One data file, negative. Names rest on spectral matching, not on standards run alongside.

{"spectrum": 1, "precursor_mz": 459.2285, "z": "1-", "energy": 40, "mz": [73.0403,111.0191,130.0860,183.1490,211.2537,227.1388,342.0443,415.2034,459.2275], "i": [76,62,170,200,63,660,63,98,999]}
C20H35N4O6S-; most likely C20H36N4O6S as [M-H]-. No structure assigned. Likely class: Carboxylic acids and derivatives. Confidence 0.90. Elutes at 7.8 min.
Peaks: 459.2275: precursor | 227.1388: C11H19N2O3- | 183.1490: C10H19N2O- | 130.0860: C6H12NO2- | 111.0191: C4H3N2O2- | 73.0403: C2H5N2O-

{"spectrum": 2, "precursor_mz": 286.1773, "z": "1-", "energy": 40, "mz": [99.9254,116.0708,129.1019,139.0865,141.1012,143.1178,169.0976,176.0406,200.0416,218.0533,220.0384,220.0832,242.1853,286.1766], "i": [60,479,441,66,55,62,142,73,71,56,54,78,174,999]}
Ion formula C13H24N3O4-; adduct and structure open. Confidence 1.00. Elutes at 7.3 min.
Peaks: 286.1766: precursor | 242.1853: C12H24N3O2- (loss of CO2) | 169.0976: C8H13N2O2- | 143.1178: C7H15N2O- | 141.1012: C7H13N2O- | 139.0865: C7H11N2O- | 129.1019: C6H13N2O- | 116.0708: C5H10NO2-

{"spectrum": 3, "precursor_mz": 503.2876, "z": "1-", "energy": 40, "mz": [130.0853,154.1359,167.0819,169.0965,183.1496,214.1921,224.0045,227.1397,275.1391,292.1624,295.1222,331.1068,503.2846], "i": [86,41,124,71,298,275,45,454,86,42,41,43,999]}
C26H39N4O6-; most likely C26H40N4O6 as [M-H]-. No structure assigned. Confidence 0.95. Elutes at 7.8 min.
Peaks: 503.2846: precursor | 292.1624: C15H22N3O3- | 275.1391: C15H19N2O3- | 227.1397: C11H19N2O3- | 183.1496: C10H19N2O- | 169.0965: C8H13N2O2- | 167.0819: C8H11N2O2- | 130.0853: C6H12NO2-

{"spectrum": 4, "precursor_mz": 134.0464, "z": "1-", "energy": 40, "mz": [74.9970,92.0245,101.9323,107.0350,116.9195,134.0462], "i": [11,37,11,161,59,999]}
Not annotated. Elutes at 7.3 min.

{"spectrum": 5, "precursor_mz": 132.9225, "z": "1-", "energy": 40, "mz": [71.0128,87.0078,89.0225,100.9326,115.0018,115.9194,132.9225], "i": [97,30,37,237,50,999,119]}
Unassigned. Elutes at 7.7 min.

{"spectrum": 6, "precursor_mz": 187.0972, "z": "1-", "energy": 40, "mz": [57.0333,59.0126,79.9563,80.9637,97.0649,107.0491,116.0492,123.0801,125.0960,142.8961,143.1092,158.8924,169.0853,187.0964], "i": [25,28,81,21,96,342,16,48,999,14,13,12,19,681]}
C9H16O4, [M-H]-: Azelaic acid or an isomer (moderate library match). O=C(O)CCCCCCCC(=O)O Lipid shorthand: FA 9:1;O2. Could also be Aspinonene (CC(O)C=CC(O)(CO)C1OC1C). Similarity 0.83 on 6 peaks. Elutes at 7.8 min.
Peaks: 187.0964: precursor | 169.0853: C9H13O3- (loss of H2O) | 125.0960: C8H13O- (loss of CH2O3) | 123.0801: C8H11O- (loss of CH2O2 + H2O) | 97.0649: C6H9O- (loss of C3H6O3) | 57.0333: C3H5O-

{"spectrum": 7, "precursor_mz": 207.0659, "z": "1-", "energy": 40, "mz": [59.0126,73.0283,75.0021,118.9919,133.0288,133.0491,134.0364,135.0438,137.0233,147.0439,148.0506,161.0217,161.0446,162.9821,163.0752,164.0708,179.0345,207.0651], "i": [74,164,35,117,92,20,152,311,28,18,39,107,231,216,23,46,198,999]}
Ion formula C11H11O4-; adduct and structure open. Confidence 1.00. Elutes at 7.8 min.
Peaks: 207.0651: precursor | 179.0345: C9H7O4- (loss of C2H4) | 163.0752: C10H11O2- (loss of CO2) | 161.0217: C9H5O3- (loss of C2H6O) | 147.0439: C9H7O2- (loss of C2H4O2) | 137.0233: C7H5O3- (loss of C4H6O) | 135.0438: C8H7O2- (loss of C3H4O2) | 133.0288: C8H5O2- (loss of C3H6O2) | 73.0283: C3H5O2- | 59.0126: C2H3O2-

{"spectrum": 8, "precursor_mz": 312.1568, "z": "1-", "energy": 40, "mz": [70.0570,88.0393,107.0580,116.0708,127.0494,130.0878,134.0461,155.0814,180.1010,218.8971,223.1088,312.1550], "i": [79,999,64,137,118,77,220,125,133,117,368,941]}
Ion formula C14H22N3O5-; adduct and structure open. Confidence 0.99. Elutes at 7.8 min.
Peaks: 312.1550: precursor | 180.1010: C10H14NO2- | 155.0814: C7H11N2O2- | 127.0494: C5H7N2O2- | 116.0708: C5H10NO2- | 88.0393: C3H6NO2-

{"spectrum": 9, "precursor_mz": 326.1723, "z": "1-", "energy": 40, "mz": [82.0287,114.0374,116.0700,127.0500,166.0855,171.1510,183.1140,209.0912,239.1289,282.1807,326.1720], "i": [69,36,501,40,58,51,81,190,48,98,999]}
Ion formula C15H24N3O5-; adduct and structure open. Confidence 1.00. Elutes at 7.8 min.
Peaks: 326.1720: precursor | 282.1807: C14H24N3O3- (loss of CO2) | 209.0912: C10H13N2O3- | 166.0855: C9H12NO2- | 127.0500: C5H7N2O2- | 116.0700: C5H10NO2- | 82.0287: C4H4NO-

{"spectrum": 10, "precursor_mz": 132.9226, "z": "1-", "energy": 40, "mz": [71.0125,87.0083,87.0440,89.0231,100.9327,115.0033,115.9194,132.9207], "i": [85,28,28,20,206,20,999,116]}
Not annotated. Elutes at 7.2 min.

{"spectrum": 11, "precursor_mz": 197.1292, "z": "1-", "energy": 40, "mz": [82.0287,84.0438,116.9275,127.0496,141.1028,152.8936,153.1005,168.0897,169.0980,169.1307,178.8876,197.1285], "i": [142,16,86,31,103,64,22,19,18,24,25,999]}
Ion formula C10H17N2O2-; adduct and structure open. Likely class: Carboxylic acids and derivatives. May be an in-source fragment. Confidence 1.00. Elutes at 7.8 min.
Peaks: 197.1285: precursor | 169.0980: C8H13N2O2- (loss of C2H4) | 141.1028: C7H13N2O- (loss of C3H4O) | 127.0496: C5H7N2O2- (loss of C5H10) | 84.0438: C4H6NO- | 82.0287: C4H4NO-

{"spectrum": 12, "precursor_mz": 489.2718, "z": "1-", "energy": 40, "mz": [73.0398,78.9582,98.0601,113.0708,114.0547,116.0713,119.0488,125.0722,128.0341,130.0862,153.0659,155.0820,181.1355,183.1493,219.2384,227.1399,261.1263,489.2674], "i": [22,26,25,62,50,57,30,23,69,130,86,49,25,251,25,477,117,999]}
Ion formula C25H37N4O6-; adduct and structure open. Confidence 0.99. Elutes at 7.8 min.
Peaks: 489.2674: precursor | 261.1263: C19H17O- | 227.1399: C11H19N2O3- | 183.1493: C10H19N2O- | 155.0820: C7H11N2O2- | 153.0659: C7H9N2O2- | 130.0862: C6H12NO2- | 128.0341: C5H6NO3- | 125.0722: C6H9N2O- | 119.0488: C8H7O- | 116.0713: C5H10NO2- | 114.0547: C5H8NO2- | 113.0708: C5H9N2O- | 98.0601: C5H8NO- | 73.0398: C2H5N2O-

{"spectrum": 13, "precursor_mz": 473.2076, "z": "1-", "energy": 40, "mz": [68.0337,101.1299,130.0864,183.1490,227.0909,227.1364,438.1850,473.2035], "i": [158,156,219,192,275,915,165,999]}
No annotation. Elutes at 7.6 min.

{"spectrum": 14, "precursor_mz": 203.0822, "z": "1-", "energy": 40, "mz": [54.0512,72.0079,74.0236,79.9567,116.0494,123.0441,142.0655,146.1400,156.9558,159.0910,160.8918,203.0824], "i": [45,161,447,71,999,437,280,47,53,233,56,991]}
Putatively Tryptophan (C11H12N2O2, [M-H]-): NC(Cc1c[nH]c2ccccc12)C(=O)O. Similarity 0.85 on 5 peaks. Elutes at 7.4 min.
Peaks: 203.0824: precursor | 159.0910: C10H11N2- (loss of CO2) | 142.0655: C10H8N- (loss of CH3NO2) | 116.0494: C8H6N- (loss of C3H5NO2) | 74.0236: C2H4NO2- glycinate | 72.0079: C2H2NO2-

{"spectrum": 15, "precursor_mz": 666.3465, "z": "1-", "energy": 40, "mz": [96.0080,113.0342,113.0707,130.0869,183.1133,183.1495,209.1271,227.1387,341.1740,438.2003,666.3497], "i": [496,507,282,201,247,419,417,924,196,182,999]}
Not annotated. Elutes at 7.8 min.

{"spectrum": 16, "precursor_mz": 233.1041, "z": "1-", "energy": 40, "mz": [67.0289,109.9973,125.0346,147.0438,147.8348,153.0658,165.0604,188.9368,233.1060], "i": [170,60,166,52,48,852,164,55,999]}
No annotation. Elutes at 7.7 min.

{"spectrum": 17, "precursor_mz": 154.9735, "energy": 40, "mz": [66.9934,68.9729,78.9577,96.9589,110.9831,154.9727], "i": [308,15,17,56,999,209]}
Unknown. Elutes at 7.4 min.

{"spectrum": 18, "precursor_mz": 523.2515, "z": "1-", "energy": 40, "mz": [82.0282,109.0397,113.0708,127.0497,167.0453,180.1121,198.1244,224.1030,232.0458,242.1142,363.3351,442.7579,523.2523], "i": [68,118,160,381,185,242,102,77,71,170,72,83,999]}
Unknown. Elutes at 7.7 min.

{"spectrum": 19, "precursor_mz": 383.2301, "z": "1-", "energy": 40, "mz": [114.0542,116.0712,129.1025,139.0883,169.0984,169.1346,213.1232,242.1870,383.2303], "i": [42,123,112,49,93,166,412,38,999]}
Ion formula C18H31N4O5-; adduct and structure open. Confidence 0.99. Elutes at 7.5 min.
Peaks: 383.2303: precursor | 213.1232: C10H17N2O3- | 129.1025: C6H13N2O- | 116.0712: C5H10NO2- | 114.0542: C5H8NO2-
